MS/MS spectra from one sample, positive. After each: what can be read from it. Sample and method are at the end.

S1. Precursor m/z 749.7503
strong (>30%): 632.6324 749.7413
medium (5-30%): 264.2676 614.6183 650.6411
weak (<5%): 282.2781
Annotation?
[M+NH4]+ of Cer 48:2;O2, C48H93NO3. (p = 0.91). Observed at 8.9 min.
Peak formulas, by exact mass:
- 749.7413 = precursor
- 632.6324 = C42H82NO2+
- 264.2676 = C18H34N+

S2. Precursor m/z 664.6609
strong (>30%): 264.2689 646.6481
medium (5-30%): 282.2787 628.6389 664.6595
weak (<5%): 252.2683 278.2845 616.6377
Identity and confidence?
Level 3: Cer 18:1;O2/25:0 | C43H85NO3 | [M+H]+. Observed at 9.0 min.
Peak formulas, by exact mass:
- 664.6595 = precursor
- 646.6481 = C43H84NO2+
- 628.6389 = C43H82NO+
- 282.2787 = C18H36NO+
- 264.2689 = C18H34N+

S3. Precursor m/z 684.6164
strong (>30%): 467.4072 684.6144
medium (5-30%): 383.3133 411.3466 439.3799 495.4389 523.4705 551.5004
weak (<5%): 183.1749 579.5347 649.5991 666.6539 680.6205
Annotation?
Level 3: TG 38:0 | C41H78O6 | [M+NH4]+. Sum composition; the individual chains are not resolved. Observed at 9.1 min.
Peak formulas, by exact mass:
- 684.6144 = precursor
- 579.5347 = C37H71O4+
- 523.4705 = C33H63O4+
- 495.4389 = C31H59O4+
- 467.4072 = C29H55O4+
- 439.3799 = C27H51O4+
- 411.3466 = C25H47O4+

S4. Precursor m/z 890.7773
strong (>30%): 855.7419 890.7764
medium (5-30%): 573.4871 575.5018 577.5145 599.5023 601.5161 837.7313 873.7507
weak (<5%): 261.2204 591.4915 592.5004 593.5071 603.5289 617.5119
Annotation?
C55H104NO7+; most likely C55H100O7 as [M+NH4]+. No structure assigned. (p = 0.99). Observed at 9.2 min.
Peak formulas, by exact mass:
- 890.7764 = precursor
- 873.7507 = C55H101O7+
- 855.7419 = C55H99O6+
- 837.7313 = C55H97O5+
- 601.5161 = C39H69O4+
- 575.5018 = C37H67O4+
- 573.4871 = C37H65O4+

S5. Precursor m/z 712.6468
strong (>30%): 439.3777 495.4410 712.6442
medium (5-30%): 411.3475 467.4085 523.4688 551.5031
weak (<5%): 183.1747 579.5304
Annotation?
[M+NH4]+ of TG 40:0, C43H82O6 (rule-based lipid annotation). Observed at 9.5 min.
Peak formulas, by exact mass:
- 712.6442 = precursor
- 551.5031 = C35H67O4+
- 495.4410 = C31H59O4+
- 467.4085 = C29H55O4+
- 439.3777 = C27H51O4+
- 411.3475 = C25H47O4+

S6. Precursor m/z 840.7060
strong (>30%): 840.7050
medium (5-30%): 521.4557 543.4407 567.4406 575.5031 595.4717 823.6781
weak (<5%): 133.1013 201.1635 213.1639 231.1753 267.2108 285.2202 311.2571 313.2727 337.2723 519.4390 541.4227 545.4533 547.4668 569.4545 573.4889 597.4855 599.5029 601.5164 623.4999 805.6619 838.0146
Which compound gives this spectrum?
Lipid: TG 50:6 (C53H90O6, [M+NH4]+). Observed at 9.6 min.
Peak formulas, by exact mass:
- 840.7050 = precursor
- 823.6781 = C53H91O6+
- 601.5164 = C39H69O4+
- 599.5029 = C39H67O4+
- 597.4855 = C39H65O4+
- 595.4717 = C39H63O4+
- 575.5031 = C37H67O4+
- 573.4889 = C37H65O4+
- 569.4545 = C37H61O4+
- 567.4406 = C37H59O4+
- 543.4407 = C35H59O4+
- 541.4227 = C35H57O4+
- 521.4557 = C33H61O4+
- 519.4390 = C33H59O4+
- 337.2723 = C21H37O3+
- 313.2727 = C19H37O3+
- 311.2571 = C19H35O3+
- 285.2202 = C20H29O+
- 267.2108 = C20H27+

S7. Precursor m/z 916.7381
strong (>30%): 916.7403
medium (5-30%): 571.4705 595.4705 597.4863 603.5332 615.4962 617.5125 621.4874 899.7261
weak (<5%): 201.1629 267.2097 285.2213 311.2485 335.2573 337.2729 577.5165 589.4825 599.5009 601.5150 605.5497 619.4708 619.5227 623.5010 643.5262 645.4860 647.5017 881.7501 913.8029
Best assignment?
Level 3: TG 56:10 | C59H94O6 | [M+NH4]+. Observed at 9.6 min.
Peak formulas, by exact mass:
- 916.7403 = precursor
- 645.4860 = C43H65O4+
- 623.5010 = C41H67O4+
- 621.4874 = C41H65O4+
- 619.4708 = C41H63O4+
- 617.5125 = C39H69O5+
- 615.4962 = C39H67O5+
- 605.5497 = C39H73O4+
- 603.5332 = C39H71O4+
- 599.5009 = C39H67O4+
- 597.4863 = C39H65O4+
- 595.4705 = C39H63O4+
- 577.5165 = C37H69O4+
- 571.4705 = C37H63O4+
- 337.2729 = C21H37O3+
- 335.2573 = C21H35O3+
- 285.2213 = C20H29O+
- 267.2097 = C20H27+
- 201.1629 = C15H21+

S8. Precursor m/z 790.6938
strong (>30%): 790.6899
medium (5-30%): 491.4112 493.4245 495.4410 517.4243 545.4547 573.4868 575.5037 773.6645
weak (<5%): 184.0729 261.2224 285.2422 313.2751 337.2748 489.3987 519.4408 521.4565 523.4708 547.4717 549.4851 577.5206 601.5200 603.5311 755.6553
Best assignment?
Level 3: TG 46:3 | C49H88O6 | [M+NH4]+. Observed at 9.6 min.
Peak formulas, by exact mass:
- 790.6899 = precursor
- 773.6645 = C49H89O6+
- 755.6553 = C49H87O5+
- 601.5200 = C39H69O4+
- 577.5206 = C37H69O4+
- 575.5037 = C37H67O4+
- 573.4868 = C37H65O4+
- 549.4851 = C35H65O4+
- 547.4717 = C35H63O4+
- 545.4547 = C35H61O4+
- 523.4708 = C33H63O4+
- 521.4565 = C33H61O4+
- 519.4408 = C33H59O4+
- 517.4243 = C33H57O4+
- 495.4410 = C31H59O4+
- 493.4245 = C31H57O4+
- 491.4112 = C31H55O4+
- 313.2751 = C19H37O3+
- 261.2224 = C18H29O+

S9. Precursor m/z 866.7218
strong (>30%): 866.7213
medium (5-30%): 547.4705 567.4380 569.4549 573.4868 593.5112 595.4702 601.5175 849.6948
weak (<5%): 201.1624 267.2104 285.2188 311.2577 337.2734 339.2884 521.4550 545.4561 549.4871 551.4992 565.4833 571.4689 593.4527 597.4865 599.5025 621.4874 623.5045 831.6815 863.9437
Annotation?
[M+NH4]+ of TG 52:7, C55H92O6 (rule-based lipid annotation). Observed at 9.6 min.
Peak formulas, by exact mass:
- 866.7213 = precursor
- 849.6948 = C55H93O6+
- 621.4874 = C41H65O4+
- 601.5175 = C39H69O4+
- 599.5025 = C39H67O4+
- 595.4702 = C39H63O4+
- 593.5112 = C37H69O5+
- 573.4868 = C37H65O4+
- 569.4549 = C37H61O4+
- 567.4380 = C37H59O4+
- 549.4871 = C35H65O4+
- 547.4705 = C35H63O4+
- 545.4561 = C35H61O4+
- 521.4550 = C33H61O4+
- 337.2734 = C21H37O3+
- 311.2577 = C19H35O3+
- 267.2104 = C20H27+

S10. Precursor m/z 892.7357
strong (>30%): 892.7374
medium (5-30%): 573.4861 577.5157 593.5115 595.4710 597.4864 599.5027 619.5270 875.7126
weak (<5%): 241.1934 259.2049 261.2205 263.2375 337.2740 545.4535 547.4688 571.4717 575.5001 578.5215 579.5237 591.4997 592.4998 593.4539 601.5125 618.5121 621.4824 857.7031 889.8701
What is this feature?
Level 3: TG 54:8 | C57H94O6 | [M+NH4]+. Observed at 9.7 min.
Peak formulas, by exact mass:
- 892.7374 = precursor
- 875.7126 = C57H95O6+
- 857.7031 = C57H93O5+
- 619.5270 = C39H71O5+
- 599.5027 = C39H67O4+
- 597.4864 = C39H65O4+
- 595.4710 = C39H63O4+
- 593.5115 = C37H69O5+
- 573.4861 = C37H65O4+
- 571.4717 = C37H63O4+
- 337.2740 = C21H37O3+
- 261.2205 = C18H29O+

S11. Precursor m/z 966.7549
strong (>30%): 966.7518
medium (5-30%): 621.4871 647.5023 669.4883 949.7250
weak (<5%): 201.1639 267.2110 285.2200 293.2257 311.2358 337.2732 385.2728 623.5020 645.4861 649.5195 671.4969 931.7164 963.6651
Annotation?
Lipid: TG 60:13 (C63H96O6, [M+NH4]+). Sum composition; the individual chains are not resolved. Observed at 9.7 min.
Peak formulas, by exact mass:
- 966.7518 = precursor
- 949.7250 = C63H97O6+
- 669.4883 = C45H65O4+
- 647.5023 = C43H67O4+
- 645.4861 = C43H65O4+
- 621.4871 = C41H65O4+
- 337.2732 = C21H37O3+
- 311.2358 = C22H31O+
- 267.2110 = C20H27+
- 201.1639 = C15H21+

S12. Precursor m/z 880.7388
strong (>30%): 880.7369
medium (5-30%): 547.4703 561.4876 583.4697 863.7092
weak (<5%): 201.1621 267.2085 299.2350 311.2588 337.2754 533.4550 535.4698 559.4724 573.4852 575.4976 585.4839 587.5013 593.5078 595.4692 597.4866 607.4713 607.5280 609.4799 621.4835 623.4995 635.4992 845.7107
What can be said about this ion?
Lipid: TG 53:7 (C56H94O6, [M+NH4]+). Observed at 9.8 min.
Peak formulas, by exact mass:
- 880.7369 = precursor
- 863.7092 = C56H95O6+
- 607.5280 = C38H71O5+
- 607.4713 = C40H63O4+
- 597.4866 = C39H65O4+
- 595.4692 = C39H63O4+
- 587.5013 = C38H67O4+
- 583.4697 = C38H63O4+
- 573.4852 = C37H65O4+
- 561.4876 = C36H65O4+
- 559.4724 = C36H63O4+
- 547.4703 = C35H63O4+
- 535.4698 = C34H63O4+
- 533.4550 = C34H61O4+
- 337.2754 = C21H37O3+
- 311.2588 = C19H35O3+

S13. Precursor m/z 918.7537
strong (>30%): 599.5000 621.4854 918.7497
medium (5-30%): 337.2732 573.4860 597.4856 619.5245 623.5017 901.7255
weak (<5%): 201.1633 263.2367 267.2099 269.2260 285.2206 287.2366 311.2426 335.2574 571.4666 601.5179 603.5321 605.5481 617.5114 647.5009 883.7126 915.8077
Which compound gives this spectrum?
Level 3: TG 56:9 | C59H96O6 | [M+NH4]+. Sum composition; the individual chains are not resolved. Observed at 9.8 min.
Peak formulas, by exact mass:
- 918.7497 = precursor
- 901.7255 = C59H97O6+
- 647.5009 = C43H67O4+
- 623.5017 = C41H67O4+
- 621.4854 = C41H65O4+
- 617.5114 = C39H69O5+
- 605.5481 = C39H73O4+
- 597.4856 = C39H65O4+
- 573.4860 = C37H65O4+
- 337.2732 = C21H37O3+
- 285.2206 = C20H29O+
- 267.2099 = C20H27+
- 201.1633 = C15H21+

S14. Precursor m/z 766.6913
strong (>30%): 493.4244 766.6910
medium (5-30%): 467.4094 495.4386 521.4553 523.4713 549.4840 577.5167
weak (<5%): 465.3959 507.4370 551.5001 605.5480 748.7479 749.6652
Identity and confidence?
[M+NH4]+ of TG 44:1, C47H88O6 (rule-based lipid annotation). Observed at 9.8 min.
Peak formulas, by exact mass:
- 766.6910 = precursor
- 749.6652 = C47H89O6+
- 605.5480 = C39H73O4+
- 577.5167 = C37H69O4+
- 523.4713 = C33H63O4+
- 521.4553 = C33H61O4+
- 495.4386 = C31H59O4+
- 493.4244 = C31H57O4+
- 467.4094 = C29H55O4+
- 465.3959 = C29H53O4+

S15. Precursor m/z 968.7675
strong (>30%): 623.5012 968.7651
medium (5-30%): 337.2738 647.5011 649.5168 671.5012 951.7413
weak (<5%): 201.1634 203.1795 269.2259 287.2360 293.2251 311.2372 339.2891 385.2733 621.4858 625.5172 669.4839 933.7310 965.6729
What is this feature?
triacylglycerol; TG 60:12; C63H98O6; [M+NH4]+. Observed at 9.8 min.
Peak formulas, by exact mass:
- 968.7651 = precursor
- 951.7413 = C63H99O6+
- 671.5012 = C45H67O4+
- 649.5168 = C43H69O4+
- 647.5011 = C43H67O4+
- 623.5012 = C41H67O4+
- 621.4858 = C41H65O4+
- 339.2891 = C21H39O3+
- 337.2738 = C21H37O3+
- 311.2372 = C22H31O+
- 269.2259 = C20H29+
- 203.1795 = C15H23+

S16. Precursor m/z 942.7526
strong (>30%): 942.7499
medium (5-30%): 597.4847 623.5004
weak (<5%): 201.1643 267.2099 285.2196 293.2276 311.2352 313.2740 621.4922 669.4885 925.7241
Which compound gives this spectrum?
Level 3: TG 58:11 | C61H96O6 | [M+NH4]+. Observed at 9.9 min.
Peak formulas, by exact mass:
- 942.7499 = precursor
- 925.7241 = C61H97O6+
- 669.4885 = C45H65O4+
- 623.5004 = C41H67O4+
- 313.2740 = C19H37O3+
- 267.2099 = C20H27+
- 201.1643 = C15H21+

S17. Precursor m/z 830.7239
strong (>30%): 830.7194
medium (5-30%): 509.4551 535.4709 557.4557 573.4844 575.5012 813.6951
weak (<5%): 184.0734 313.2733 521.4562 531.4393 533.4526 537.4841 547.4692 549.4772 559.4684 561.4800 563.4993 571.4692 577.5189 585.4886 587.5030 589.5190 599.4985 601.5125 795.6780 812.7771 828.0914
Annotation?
[M+NH4]+ of TG 49:4, C52H92O6 (rule-based lipid annotation). Observed at 9.9 min.
Peak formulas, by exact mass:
- 830.7194 = precursor
- 813.6951 = C52H93O6+
- 589.5190 = C38H69O4+
- 585.4886 = C38H65O4+
- 577.5189 = C37H69O4+
- 575.5012 = C37H67O4+
- 571.4692 = C37H63O4+
- 557.4557 = C36H61O4+
- 535.4709 = C34H63O4+
- 531.4393 = C34H59O4+
- 509.4551 = C32H61O4+
- 313.2733 = C19H37O3+

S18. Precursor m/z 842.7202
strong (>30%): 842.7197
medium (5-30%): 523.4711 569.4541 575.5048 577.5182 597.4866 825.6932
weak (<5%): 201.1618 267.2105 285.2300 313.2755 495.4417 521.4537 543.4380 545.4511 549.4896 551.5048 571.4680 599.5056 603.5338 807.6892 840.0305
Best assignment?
Level 3: TG 50:5 | C53H92O6 | [M+NH4]+. Observed at 9.9 min.
Peak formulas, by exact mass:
- 842.7197 = precursor
- 825.6932 = C53H93O6+
- 597.4866 = C39H65O4+
- 577.5182 = C37H69O4+
- 575.5048 = C37H67O4+
- 569.4541 = C37H61O4+
- 523.4711 = C33H63O4+
- 313.2755 = C19H37O3+
- 267.2105 = C20H27+

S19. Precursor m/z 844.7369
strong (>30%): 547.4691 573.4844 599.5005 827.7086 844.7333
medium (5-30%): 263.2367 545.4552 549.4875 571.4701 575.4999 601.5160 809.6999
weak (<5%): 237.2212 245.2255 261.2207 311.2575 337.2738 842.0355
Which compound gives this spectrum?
triacylglycerol; TG 50:4; C53H94O6; [M+NH4]+. Observed at 9.9 min.
Peak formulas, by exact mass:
- 844.7333 = precursor
- 827.7086 = C53H95O6+
- 809.6999 = C53H93O5+
- 599.5005 = C39H67O4+
- 571.4701 = C37H63O4+
- 549.4875 = C35H65O4+
- 545.4552 = C35H61O4+
- 263.2367 = C18H31O+

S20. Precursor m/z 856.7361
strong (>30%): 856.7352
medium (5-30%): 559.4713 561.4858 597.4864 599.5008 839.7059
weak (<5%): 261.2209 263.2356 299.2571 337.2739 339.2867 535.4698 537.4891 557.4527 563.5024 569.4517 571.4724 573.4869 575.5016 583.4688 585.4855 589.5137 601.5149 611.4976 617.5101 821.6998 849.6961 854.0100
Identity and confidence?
Lipid: TG 51:5 (C54H94O6, [M+NH4]+). Observed at 9.9 min.
Peak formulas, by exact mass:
- 856.7352 = precursor
- 821.6998 = C54H93O5+
- 599.5008 = C39H67O4+
- 597.4864 = C39H65O4+
- 585.4855 = C38H65O4+
- 575.5016 = C37H67O4+
- 573.4869 = C37H65O4+
- 571.4724 = C37H63O4+
- 563.5024 = C36H67O4+
- 561.4858 = C36H65O4+
- 559.4713 = C36H63O4+
- 535.4698 = C34H63O4+
- 337.2739 = C21H37O3+
- 261.2209 = C18H29O+

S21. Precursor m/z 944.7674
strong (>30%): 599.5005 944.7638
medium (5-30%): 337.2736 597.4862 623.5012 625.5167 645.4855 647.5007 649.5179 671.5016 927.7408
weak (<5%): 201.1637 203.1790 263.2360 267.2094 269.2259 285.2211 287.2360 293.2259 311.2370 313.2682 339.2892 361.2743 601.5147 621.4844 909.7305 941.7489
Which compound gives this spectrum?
Level 3: TG 58:10 | C61H98O6 | [M+NH4]+. Observed at 9.9 min.
Peak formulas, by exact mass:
- 944.7638 = precursor
- 927.7408 = C61H99O6+
- 909.7305 = C61H97O5+
- 671.5016 = C45H67O4+
- 649.5179 = C43H69O4+
- 647.5007 = C43H67O4+
- 645.4855 = C43H65O4+
- 625.5167 = C41H69O4+
- 623.5012 = C41H67O4+
- 599.5005 = C39H67O4+
- 597.4862 = C39H65O4+
- 339.2892 = C21H39O3+
- 337.2736 = C21H37O3+
- 311.2370 = C22H31O+
- 293.2259 = C22H29+
- 269.2259 = C20H29+

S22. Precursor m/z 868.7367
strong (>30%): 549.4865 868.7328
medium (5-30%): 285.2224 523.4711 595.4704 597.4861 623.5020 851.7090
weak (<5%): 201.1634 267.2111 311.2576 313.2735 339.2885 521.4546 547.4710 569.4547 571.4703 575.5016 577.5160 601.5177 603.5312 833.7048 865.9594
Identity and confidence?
Level 3: TG 52:6 | C55H94O6 | [M+NH4]+. Observed at 9.9 min.
Peak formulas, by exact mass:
- 868.7328 = precursor
- 851.7090 = C55H95O6+
- 623.5020 = C41H67O4+
- 601.5177 = C39H69O4+
- 597.4861 = C39H65O4+
- 595.4704 = C39H63O4+
- 569.4547 = C37H61O4+
- 549.4865 = C35H65O4+
- 547.4710 = C35H63O4+
- 523.4711 = C33H63O4+
- 313.2735 = C19H37O3+
- 311.2576 = C19H35O3+
- 285.2224 = C20H29O+
- 267.2111 = C20H27+
- 201.1634 = C15H21+

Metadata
Sample origin: Rattus norvegicus
Run details: time: 106 week of age; sex: Female; treatment: untrained control; material: plasma; strain: low responder to training (LRT); method: RP LC-QTOF
Data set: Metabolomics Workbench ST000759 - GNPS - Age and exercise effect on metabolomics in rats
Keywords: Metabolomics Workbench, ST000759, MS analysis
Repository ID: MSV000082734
